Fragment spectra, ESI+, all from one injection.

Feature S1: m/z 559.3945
59.064;279
175.131;124
203.131;40
251.047;38
363.305;73 = C27H39+
367.281;64
371.163;51
371.208;176 = C19H31O7+
376.314;34
377.337;61 = C20H45N2O4+
380.226;68 = C17H34NO8+
380.263;178 = C18H38NO7+
395.262;708 = C19H39O8+
412.290;999 = C19H42NO8+
412.387;70
449.273;76
449.300;32
449.308;59 = C23H45O8+
449.335;265
542.400;89
542.433;32
559.393;342 = C29H55N2O8+ precursor
-> Composition C29H55N2O8+; not identified further. Another ion of the same compound would help confirm this. Confidence 0.95. RT = 2.6 min

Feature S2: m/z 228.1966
55.057;117
67.056;115
69.071;37 = C5H9+
81.071;90 = C6H9+
83.087;41
95.086;109 = C7H11+
97.102;42 = C7H13+
109.103;67
119.087;52 = C9H11+
123.117;42 = C9H15+
127.084;45
133.101;107 = C10H13+
137.095;59
147.117;75 = C11H15+
149.058;65
149.131;51 = C11H17+
151.147;78
175.147;506 = C13H19+
193.156;364
211.099;41
211.170;215 = C13H23O2+
228.195;999 = C13H26NO2+ precursor
-> Composition C13H26NO2+; not identified further. Confidence 1.00. RT = 3.3 min

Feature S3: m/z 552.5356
252.269;70 = C17H34N+
264.268;691 = C18H34N+
282.279;109 = C18H36NO+
504.512;32
516.513;110 = C35H66NO+
534.523;999 = C35H68NO2+
552.534;217 = C35H70NO3+ precursor
-> [M+H]+ of Cer 18:1;O2/17:0, C35H69NO3 (rule-based lipid annotation). RT = 7.2 min

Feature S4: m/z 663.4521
383.139;31 = C22H24O4P+
439.202;97 = C26H32O4P+
495.265;305 = C30H40O4P+
551.328;357 = C34H48O4P+
607.390;513 = C38H56O4P+
663.452;999 = C42H64O4P+ precursor
-> C42H63O4P, seen as [M+H]+. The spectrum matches Tris(2,4-di-tert-butylphenyl)phosphate, CC(C)(C)c1ccc(OP(=O)(Oc2ccc(C(C)(C)C)cc2C(C)(C)C)Oc2ccc(C(C)(C)C)cc2C(C)(C)C)c(C(C)(C)C)c1 (MSI level 2). RT = 7.6 min

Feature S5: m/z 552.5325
264.268;999 = C18H34N+
282.279;197 = C18H36NO+
449.336;234
464.368;67
534.523;330 = C35H68NO2+
552.532;742 = C35H70NO3+ precursor
-> Level 3: Cer 18:1;O2/17:0 | C35H69NO3 | [M+H]+. RT = 7.7 min

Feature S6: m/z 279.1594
121.029;110 = C7H5O2+
149.023;999 = C8H5O3+
205.085;177 = C12H13O3+
279.159;138 = C16H23O4+ precursor
-> C16H23O4+; most likely C16H22O4 as [M+H]+. No structure assigned. Class: Benzene and substituted derivatives. Confidence 0.97. RT = 7.8 min.
Possible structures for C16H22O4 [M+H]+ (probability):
Octyl hydrogen phthalate, CCCCCCCCOC(=O)c1ccccc1C(=O)O (0.49)
Dibutyl phthalate, CCCCOC(=O)c1ccccc1C(=O)OCCCC (0.09)
other (0.42)

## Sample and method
Sample origin: Mus musculus
Material: lipid standards
Run type: standard
Method: QTOF positive mode
Data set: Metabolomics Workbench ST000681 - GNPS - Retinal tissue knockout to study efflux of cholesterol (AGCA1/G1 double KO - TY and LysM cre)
Keywords: Metabolomics Workbench, ST000681, MS analysis
